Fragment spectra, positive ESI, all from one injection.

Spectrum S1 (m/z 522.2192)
131.0493 999 C9H7O+
163.0753 916 C10H11O2+
85.0289 211 C4H5O2+
145.0495 138 C6H9O4+
127.0394 73 C6H7O3+
97.0288 58 C5H5O2+
103.0548 43 C8H7+
363.7767 31
109.0274 21
Call: C22H36NO13+; most likely C22H32O13 as [M+NH4]+. No structure assigned. Confidence 1.00. RT = 188 s

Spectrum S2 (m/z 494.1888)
153.0546 999 C8H9O3+
85.0290 293 C4H5O2+
145.0496 270 C6H9O4+
127.0392 148 C6H7O3+
163.0600 78 C6H11O5+
97.0288 75 C5H5O2+
426.1817 69
121.0285 43 C7H5O2+
336.6794 31
472.9987 30
Call: C20H32NO13+; most likely C20H28O13 as [M+NH4]+. No structure assigned. Confidence 0.99. RT = 188 s

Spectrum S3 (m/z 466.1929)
107.0495 999 C7H7O+
425.1780 831
85.0290 143 C4H5O2+
145.0497 115 C6H9O4+
466.1885 71 C19H32NO12+ precursor
127.0390 52 C6H7O3+
163.0603 40
251.0915 36
97.0290 19
347.6511 18
Call: C19H32NO12+; most likely C19H28O12 as [M+NH4]+. No structure assigned. Confidence 0.97. RT = 189 s

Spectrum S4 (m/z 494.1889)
153.0546 999 C8H9O3+
85.0291 370 C4H5O2+
145.0495 303 C6H9O4+
426.1780 136
127.0390 108 C6H7O3+
163.0603 68 C6H11O5+
97.0288 65 C5H5O2+
329.3459 32
122.0840 27
252.2904 26
Call: C20H32NO13+; most likely C20H28O13 as [M+NH4]+. No structure assigned. Confidence 0.99. RT = 189 s

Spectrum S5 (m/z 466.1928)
107.0495 999 C7H7O+
425.1779 552
85.0290 127 C4H5O2+
145.0495 121 C6H9O4+
127.0393 55 C6H7O3+
163.0602 34
97.0290 34
251.0915 29
153.0547 21
191.0705 19
Call: C19H32NO12+; most likely C19H28O12 as [M+NH4]+. No structure assigned. Confidence 0.98. RT = 190 s

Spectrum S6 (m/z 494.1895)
153.0546 999 C8H9O3+
85.0290 410 C4H5O2+
145.0495 283 C6H9O4+
426.1808 198
127.0390 191 C6H7O3+
97.0288 88 C5H5O2+
163.0602 63 C6H11O5+
91.0393 33
109.0289 30 C6H5O2+
82.8784 30
Call: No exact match. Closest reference: Orcinol gentiobioside, Cc1cc(O)cc(OC2OC(COC3OC(CO)C(O)C(O)C3O)C(O)C(O)C2O)c1 ([M+NH4]+ 466.1919), shifted by +27.9949 (+CO). That gives C20H28O13 ([M+NH4]+). Treat the relationship as a lead only. RT = 191 s

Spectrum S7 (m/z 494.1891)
153.0547 999 C8H9O3+
85.0289 529 C4H5O2+
145.0496 520 C6H9O4+
127.0392 248 C6H7O3+
163.0601 148 C6H11O5+
426.1816 95
97.0288 76 C5H5O2+
121.0285 69 C7H5O2+
370.2882 40
370.1974 37
Call: C20H32NO13+; most likely C20H28O13 as [M+NH4]+. No structure assigned. Confidence 0.97. RT = 193 s

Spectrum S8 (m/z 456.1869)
259.0966 999 C15H15O4+
137.0598 315 C8H9O2+
121.0287 153 C7H5O2+
107.0494 125 C7H7O+
85.0291 72 C4H5O2+
165.0537 20
145.0503 20
296.8646 20
255.7270 17
Call: C21H30NO10+; most likely C21H26O10 as [M+NH4]+. No structure assigned. Confidence 0.96. RT = 194 s

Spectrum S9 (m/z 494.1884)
153.0547 999 C8H9O3+
85.0290 719 C4H5O2+
145.0495 633 C6H9O4+
127.0394 370 C6H7O3+
163.0601 219 C6H11O5+
97.0289 200 C5H5O2+
135.0803 87 C9H11O+
69.0342 69 C4H5O+
91.0393 60 C3H7O3+
73.0289 55 C3H5O2+
Call: C20H32NO13+; most likely C20H28O13 as [M+NH4]+. No structure assigned. Confidence 0.99. RT = 195 s.
Structure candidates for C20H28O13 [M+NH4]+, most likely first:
- COC(=O)c1ccc(OC2OC(CO)C(O)C(O)C2OC2OC(CO)C(O)C(O)C2O)cc1 9%
- COC(=O)c1ccc(OC2OC(CO)C(OC3OC(CO)C(O)C(O)C3O)C(O)C2O)cc1 7%
- COC(=O)c1ccccc1OC1OC(COC2OC(CO)C(O)C(O)C2O)C(O)C(O)C1O (in silico) 7%
- COC(=O)c1ccccc1OC1OC(CO)C(O)C(O)C1OC1OC(CO)C(O)C(O)C1O 4%
- COC(=O)c1ccccc1OC1OC(CO)C(OC2OC(CO)C(O)C(O)C2O)C(O)C1O 3%
- not listed 70%

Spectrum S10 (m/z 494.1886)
85.0290 999 C4H5O2+
153.0546 815 C8H9O3+
145.0495 715 C6H9O4+
127.0391 467 C6H7O3+
163.0602 267 C6H11O5+
135.0804 216 C9H11O+
97.0287 163 C5H5O2+
91.0391 59 C3H7O3+
299.8183 50
379.2289 49
Call: C20H32NO13+; most likely C20H28O13 as [M+NH4]+. No structure assigned. Confidence 0.99. RT = 196 s.
Structure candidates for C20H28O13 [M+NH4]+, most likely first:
- COC(=O)c1ccc(OC2OC(CO)C(O)C(O)C2OC2OC(CO)C(O)C(O)C2O)cc1 9%
- COC(=O)c1ccc(OC2OC(CO)C(OC3OC(CO)C(O)C(O)C3O)C(O)C2O)cc1 7%
- COC(=O)c1ccccc1OC1OC(COC2OC(CO)C(O)C(O)C2O)C(O)C(O)C1O (in silico) 7%
- COC(=O)c1ccccc1OC1OC(CO)C(O)C(O)C1OC1OC(CO)C(O)C(O)C1O 4%
- COC(=O)c1ccccc1OC1OC(CO)C(OC2OC(CO)C(O)C(O)C2O)C(O)C1O 3%
- not listed 70%

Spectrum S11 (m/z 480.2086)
121.0650 999 C8H9O+
139.0753 279 C8H11O2+
85.0288 147 C4H5O2+
145.0495 143 C6H9O4+
127.0395 96 C6H7O3+
163.0601 57 C6H11O5+
247.0970 39
265.1059 31
395.1307 28
187.0756 27
Call: C20H34NO12+; most likely C20H30O12 as [M+NH4]+. No structure assigned. Confidence 0.99. RT = 197 s

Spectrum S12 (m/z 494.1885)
85.0290 999 C4H5O2+
145.0495 928 C6H9O4+
153.0546 832 C8H9O3+
127.0391 406 C6H7O3+
163.0600 283 C6H11O5+
97.0290 211 C5H5O2+
121.0288 102
91.0394 89 C3H7O3+
109.0289 87 C6H5O2+
448.1014 76
Call: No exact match. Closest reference: a known compound, C=CCc1ccc(OC2OC(COC3OC(CO)C(O)C(O)C3O)C(O)C(O)C2O)c(O)c1 ([M+NH4]+ 492.2076), shifted by +1.9793 (+O -CH2). Formula C20H28O13, [M+NH4]+. The formula is firmer than the structure. RT = 197 s

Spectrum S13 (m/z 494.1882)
85.0290 999 C4H5O2+
145.0495 724 C6H9O4+
153.0546 674 C8H9O3+
127.0391 332 C6H7O3+
163.0598 218 C6H11O5+
97.0294 178 C5H5O2+
91.0399 89 C3H7O3+
121.0289 54
109.0292 53 C6H5O2+
107.0502 45 C7H7O+
Call: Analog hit: Glucopyranoside, 2-hydroxy-4-(2-propen-1-yl)phenyl 6-O-beta-D-glucopyranosyl- | CC=Cc1ccc(OC2OC(COC3OC(CO)C(O)C(O)C3O)C(O)C(O)C2O)c(O)c1 | [M+NH4]+ | delta +1.9793 | +O -CH2. Ion C20H32NO13+, neutral C20H28O13. The scaffold is a hypothesis. RT = 198 s

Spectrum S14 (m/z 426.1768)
229.0860 999 C14H13O3+
426.1821 218
105.0338 119 C7H5O+
91.0548 87 C7H7+
123.0442 81 C7H7O2+
85.0288 18
141.0546 17
137.0233 15
145.0494 14
264.1432 11
Call: C20H28NO9+; most likely C20H24O9 as [M+NH4]+. No structure assigned. Confidence 0.98. RT = 199 s

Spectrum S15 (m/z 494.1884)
85.0290 999 C4H5O2+
145.0497 972 C6H9O4+
153.0547 682 C8H9O3+
127.0394 478 C6H7O3+
163.0602 252 C6H11O5+
97.0290 228 C5H5O2+
91.0396 95 C3H7O3+
69.0344 56 C4H5O+
121.0287 50 C7H5O2+
97.0346 49
Call: C20H32NO13+; most likely C20H28O13 as [M+NH4]+. No structure assigned. Confidence 1.00. RT = 200 s.
Structure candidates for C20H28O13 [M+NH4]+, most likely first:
- COC(=O)c1ccc(OC2OC(CO)C(O)C(O)C2OC2OC(CO)C(O)C(O)C2O)cc1 9%
- COC(=O)c1ccc(OC2OC(CO)C(OC3OC(CO)C(O)C(O)C3O)C(O)C2O)cc1 7%
- COC(=O)c1ccccc1OC1OC(COC2OC(CO)C(O)C(O)C2O)C(O)C(O)C1O (in silico) 7%
- COC(=O)c1ccccc1OC1OC(CO)C(O)C(O)C1OC1OC(CO)C(O)C(O)C1O 4%
- COC(=O)c1ccccc1OC1OC(CO)C(OC2OC(CO)C(O)C(O)C2O)C(O)C1O 3%
- not listed 70%

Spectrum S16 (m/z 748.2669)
245.0807 999 C14H13O4+
121.0286 317 C7H5O2+
283.0824 159 C13H15O7+
407.1340 149 C20H23O9+
85.0291 87 C4H5O2+
127.0391 80 C6H7O3+
145.0497 69 C6H9O4+
139.0389 60 C7H7O3+
287.0901 39
97.0293 37
Call: C32H46NO19+; most likely C32H42O19 as [M+NH4]+. No structure assigned. Confidence 0.99. RT = 202 s.
Structure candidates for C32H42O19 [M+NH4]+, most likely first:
- OCC1OC(OCC2OC(Oc3cc(O)cc(C=Cc4ccc(OC5OC(CO)C(O)C(O)C5O)cc4O)c3)C(O)C(O)C2O)C(O)C(O)C1O 6%
- O=C(OCc1ccccc1OC1OC(CO)C(O)C(O)C1O)c1ccccc1OC1OC(COC2OC(CO)C(O)C(O)C2O)C(O)C(O)C1O (in silico) 5%
- not listed 89%

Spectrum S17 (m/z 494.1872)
85.0290 999 C4H5O2+
145.0497 817 C6H9O4+
153.0546 579 C8H9O3+
127.0392 399 C6H7O3+
97.0287 211 C5H5O2+
163.0601 205 C6H11O5+
314.1399 165 C18H20NO4+
476.1946 60
306.7015 55
386.4584 52
Call: C20H32NO13+; most likely C20H28O13 as [M+NH4]+. No structure assigned. Confidence 0.98. RT = 202 s.
Structure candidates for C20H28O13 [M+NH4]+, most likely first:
- COC(=O)c1ccc(OC2OC(CO)C(O)C(O)C2OC2OC(CO)C(O)C(O)C2O)cc1 9%
- COC(=O)c1ccc(OC2OC(CO)C(OC3OC(CO)C(O)C(O)C3O)C(O)C2O)cc1 7%
- COC(=O)c1ccccc1OC1OC(COC2OC(CO)C(O)C(O)C2O)C(O)C(O)C1O (in silico) 7%
- COC(=O)c1ccccc1OC1OC(CO)C(O)C(O)C1OC1OC(CO)C(O)C(O)C1O 4%
- COC(=O)c1ccccc1OC1OC(CO)C(OC2OC(CO)C(O)C(O)C2O)C(O)C1O 3%
- not listed 70%

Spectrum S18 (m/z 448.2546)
223.1326 999 C13H19O3+
205.1223 197 C13H17O2+
241.1432 151 C13H21O4+
286.1281 129 C13H20NO6+
385.1847 116 C19H29O8+ (loss of C2H9NO)
137.0959 86 C9H13O+
138.0912 73
149.0968 51 C10H13O+
92.0782 41
177.1296 40
Call: C21H38NO9+; most likely C21H34O9 as [M+NH4]+. No structure assigned. Confidence 0.95. RT = 203 s

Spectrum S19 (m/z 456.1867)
259.0965 999 C15H15O4+
137.0598 369 C8H9O2+
121.0286 141 C7H5O2+
107.0495 120 C7H7O+
85.0291 25
155.0702 22
165.0550 21
241.0858 20
145.0496 16
380.0468 12
Call: C21H30NO10+; most likely C21H26O10 as [M+NH4]+. No structure assigned. Confidence 0.96. RT = 203 s

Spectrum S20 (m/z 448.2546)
223.1328 999 C13H19O3+
205.1226 180 C13H17O2+
241.1433 87 C13H21O4+
385.1851 84 C19H29O8+ (loss of C2H9NO)
187.1120 76 C13H15O+
115.0392 71 C5H7O3+
85.0288 59 C4H5O2+
149.0963 58 C10H13O+
137.0965 56 C9H13O+
269.1749 47 C15H25O4+
Call: C21H38NO9+; most likely C21H34O9 as [M+NH4]+. No structure assigned. Confidence 0.96. RT = 204 s

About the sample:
Sample origin: Vanilla planifolia
Mass spectrometer: Orbitrap Fusion
Setting: botanical garden, adult live plants
Material: leaf
Project: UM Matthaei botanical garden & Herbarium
Keywords: Plant peptides
Repository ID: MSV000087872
